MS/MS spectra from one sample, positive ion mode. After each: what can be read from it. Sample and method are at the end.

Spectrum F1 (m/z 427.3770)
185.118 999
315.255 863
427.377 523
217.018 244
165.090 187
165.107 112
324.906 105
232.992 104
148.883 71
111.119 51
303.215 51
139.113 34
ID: Likely formula C26H50O4 ([M+H]+, ion C26H51O4+). Class: Fatty Acyls. Estimated probability 0.94. Observed at 5.6 min.
Ranked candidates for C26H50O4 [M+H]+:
Dioctyl sebacate, CCCCCCCCOC(=O)CCCCCCCCC(=O)OCCCCCCCC: 23%
bis (2ethylhexyl) sebacate, CCCCC(CC)COC(=O)CCCCCCCCC(=O)OCC(CC)CCCC: 8%
bis(6-methylheptyl) decanedioate, CC(C)CCCCCOC(=O)CCCCCCCCC(=O)OCCCCCC(C)C: 3%
something else: 66%
Assigned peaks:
185.118 C10H17O3+
315.255 C18H35O4+
427.377 C26H51O4+ precursor

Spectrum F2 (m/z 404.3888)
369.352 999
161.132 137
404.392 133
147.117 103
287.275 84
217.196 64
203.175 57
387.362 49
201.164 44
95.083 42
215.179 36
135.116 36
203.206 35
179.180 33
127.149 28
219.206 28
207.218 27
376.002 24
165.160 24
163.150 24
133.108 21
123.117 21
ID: Ion formula C27H50NO+; adduct and structure open. Estimated probability 0.98. Observed at 6.0 min.
Assigned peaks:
147.117 C11H15+
161.132 C12H17+
201.164 C15H21+
217.196 C16H25+
287.275 C21H35+
369.352 C27H45+ (H2O + NH3 lost)
387.362 C27H47O+ (NH3 lost)
404.392 C27H50NO+ precursor

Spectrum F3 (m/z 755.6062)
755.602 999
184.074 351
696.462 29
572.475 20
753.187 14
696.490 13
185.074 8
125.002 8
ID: SM 38:3;O2, C43H83N2O6P, [M+H]+; sphingomyelin by its class-specific fragments. Observed at 6.1 min.
Assigned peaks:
184.074 C5H15NO4P+
755.602 C43H84N2O6P+ precursor

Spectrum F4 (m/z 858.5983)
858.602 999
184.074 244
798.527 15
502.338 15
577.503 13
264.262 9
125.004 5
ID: phosphatidylcholine; PC 42:8; C50H84NO8P; [M+H]+. Observed at 6.1 min.
Assigned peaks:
184.074 C5H15NO4P+
858.602 C50H85NO8P+ precursor

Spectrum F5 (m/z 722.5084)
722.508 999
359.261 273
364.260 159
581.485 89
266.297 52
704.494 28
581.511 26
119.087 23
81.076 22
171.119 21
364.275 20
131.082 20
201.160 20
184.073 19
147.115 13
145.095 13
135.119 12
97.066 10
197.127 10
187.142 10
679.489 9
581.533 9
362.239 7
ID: Ion formula C41H73NO7P+; adduct and structure open. Class: Glycerophospholipids. Estimated probability 1.00. Observed at 6.3 min.
Assigned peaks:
119.087 C9H11+
184.073 C5H15NO4P+
364.260 C18H39NO4P+
722.508 C41H73NO7P+ precursor

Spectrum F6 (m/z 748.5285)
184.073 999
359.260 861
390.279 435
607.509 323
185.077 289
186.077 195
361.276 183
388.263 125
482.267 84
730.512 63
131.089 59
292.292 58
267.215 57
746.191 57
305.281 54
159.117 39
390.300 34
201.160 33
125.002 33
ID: Ion formula C43H75NO7P+; adduct and structure open. Class: Glycerophospholipids. Estimated probability 1.00. Observed at 6.4 min.
Assigned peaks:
184.073 C5H15NO4P+
359.260 C23H35O3+
361.276 C23H37O3+
482.267 C25H41NO6P+
607.509 C41H67O3+

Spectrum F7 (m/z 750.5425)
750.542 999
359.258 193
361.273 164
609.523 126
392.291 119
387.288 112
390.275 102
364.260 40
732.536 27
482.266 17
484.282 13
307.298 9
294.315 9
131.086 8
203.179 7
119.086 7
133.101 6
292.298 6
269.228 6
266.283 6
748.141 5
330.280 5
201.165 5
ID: [M+H]+ of PE O-38:6, C43H76NO7P. Estimated probability 0.98. Observed at 6.9 min.
Assigned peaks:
131.086 C10H11+
294.315 C20H40N+
307.298 C21H39O+
359.258 C23H35O3+
361.273 C23H37O3+
364.260 C18H39NO4P+
387.288 C25H39O3+
390.275 C20H41NO4P+
392.291 C20H43NO4P+
482.266 C25H41NO6P+
484.282 C25H43NO6P+
732.536 C43H75NO6P+ (H2O lost)
750.542 C43H77NO7P+ precursor

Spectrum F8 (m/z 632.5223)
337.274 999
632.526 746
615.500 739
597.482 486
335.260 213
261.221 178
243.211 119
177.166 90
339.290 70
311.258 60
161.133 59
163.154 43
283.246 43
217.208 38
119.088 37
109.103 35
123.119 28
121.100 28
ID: Likely formula C39H66O5 ([M+NH4]+, ion C39H70NO5+). Class: Glycerolipids. Estimated probability 0.98. Observed at 7.0 min.
Assigned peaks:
161.133 C12H17+
243.211 C18H27+
261.221 C18H29O+
311.258 C19H35O3+
335.260 C21H35O3+
337.274 C21H37O3+
339.290 C21H39O3+
615.500 C39H67O5+ (NH3 lost)
632.526 C39H70NO5+ precursor

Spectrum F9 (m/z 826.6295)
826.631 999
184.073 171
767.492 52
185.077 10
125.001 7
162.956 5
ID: The ion is best explained as C47H89NO8P+. Observed at 7.2 min.
Assigned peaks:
184.073 C5H15NO4P+
826.631 C47H89NO8P+ precursor

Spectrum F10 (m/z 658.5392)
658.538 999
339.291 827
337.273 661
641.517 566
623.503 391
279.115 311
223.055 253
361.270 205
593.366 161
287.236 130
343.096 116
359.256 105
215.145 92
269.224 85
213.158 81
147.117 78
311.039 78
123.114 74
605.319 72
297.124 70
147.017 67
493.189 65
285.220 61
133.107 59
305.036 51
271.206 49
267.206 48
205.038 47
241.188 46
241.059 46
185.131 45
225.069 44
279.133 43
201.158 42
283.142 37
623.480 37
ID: Fragments are those of a diacylglycerol. Mass fits DG 38:6, C41H68O5, as [M+NH4]+. Observed at 7.3 min.
Assigned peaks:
147.117 C11H15+
215.145 C15H19O+
271.206 C19H27O+
285.220 C20H29O+
287.236 C20H31O+
337.273 C21H37O3+
339.291 C21H39O3+
623.503 C41H67O4+ (H2O + NH3 lost)
641.517 C41H69O5+ (NH3 lost)
658.538 C41H72NO5+ precursor

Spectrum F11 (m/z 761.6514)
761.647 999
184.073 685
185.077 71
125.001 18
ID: [M+H]+ of SM 38:0;O2, C43H89N2O6P (rule-based lipid annotation). Sum composition; the individual chains are not resolved. Observed at 7.4 min.
Assigned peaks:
184.073 C5H15NO4P+
761.647 C43H90N2O6P+ precursor

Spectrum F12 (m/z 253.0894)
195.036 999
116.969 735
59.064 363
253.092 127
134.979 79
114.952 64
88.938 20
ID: No confident match or formula. Observed at 7.5 min.

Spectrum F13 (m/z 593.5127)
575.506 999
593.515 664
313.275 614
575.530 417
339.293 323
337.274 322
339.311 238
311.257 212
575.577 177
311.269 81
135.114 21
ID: Likely formula C37H68O5 ([M+H]+, ion C37H69O5+). Estimated probability 0.95. Observed at 7.6 min.
Assigned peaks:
311.257 C19H35O3+
313.275 C19H37O3+
337.274 C21H37O3+
575.506 C37H67O4+ (H2O lost)
593.515 C37H69O5+ precursor

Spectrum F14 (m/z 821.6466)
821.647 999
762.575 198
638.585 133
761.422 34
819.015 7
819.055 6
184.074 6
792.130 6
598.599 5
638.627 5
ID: [M+Na]+ of SM 41:2;O2, C46H91N2O6P. Estimated probability 0.97. Observed at 7.6 min.
Assigned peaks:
762.575 C43H82NNaO6P+ (C3H9N lost)
821.647 C46H91N2NaO6P+ precursor

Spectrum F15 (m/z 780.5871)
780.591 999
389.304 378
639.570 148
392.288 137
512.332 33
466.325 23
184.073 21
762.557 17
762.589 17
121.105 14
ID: Ion formula C45H83NO7P+; adduct and structure open. Class: Glycerophospholipids. Estimated probability 1.00. Observed at 7.7 min.
Assigned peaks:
184.073 C5H15NO4P+
389.304 C25H41O3+
639.570 C43H75O3+
780.591 C45H83NO7P+ precursor

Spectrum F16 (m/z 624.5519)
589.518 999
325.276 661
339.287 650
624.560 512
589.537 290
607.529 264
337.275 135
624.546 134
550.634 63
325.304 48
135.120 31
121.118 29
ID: Likely formula C38H70O5 ([M+NH4]+, ion C38H74NO5+). Class: Glycerolipids. Estimated probability 0.98. Observed at 7.8 min.
Assigned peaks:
325.276 C20H37O3+
337.275 C21H37O3+
589.518 C38H69O4+ (H2O + NH3 lost)
607.529 C38H71O5+ (NH3 lost)
624.560 C38H74NO5+ precursor

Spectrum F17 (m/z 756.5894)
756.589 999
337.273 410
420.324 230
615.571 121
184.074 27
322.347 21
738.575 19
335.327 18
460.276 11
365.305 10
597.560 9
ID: Ion formula C43H83NO7P+; adduct and structure open. Class: Glycerophospholipids. Estimated probability 1.00. Observed at 7.8 min.
Assigned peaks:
184.074 C5H15NO4P+
322.347 C22H44N+
337.273 C21H37O3+
420.324 C22H47NO4P+
615.571 C41H75O3+
756.589 C43H83NO7P+ precursor

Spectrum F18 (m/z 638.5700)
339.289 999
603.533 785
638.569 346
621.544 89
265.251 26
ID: Likely formula C39H72O5 ([M+NH4]+, ion C39H76NO5+). Class: Glycerolipids. Estimated probability 1.00. Observed at 8.0 min.
Assigned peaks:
339.289 C21H39O3+
603.533 C39H71O4+ (H2O + NH3 lost)
621.544 C39H73O5+ (NH3 lost)
638.569 C39H76NO5+ precursor

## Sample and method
Organism listed for the study: Homo sapiens/Rattus norvegicus
This injection: method: QTOF positive mode
Project: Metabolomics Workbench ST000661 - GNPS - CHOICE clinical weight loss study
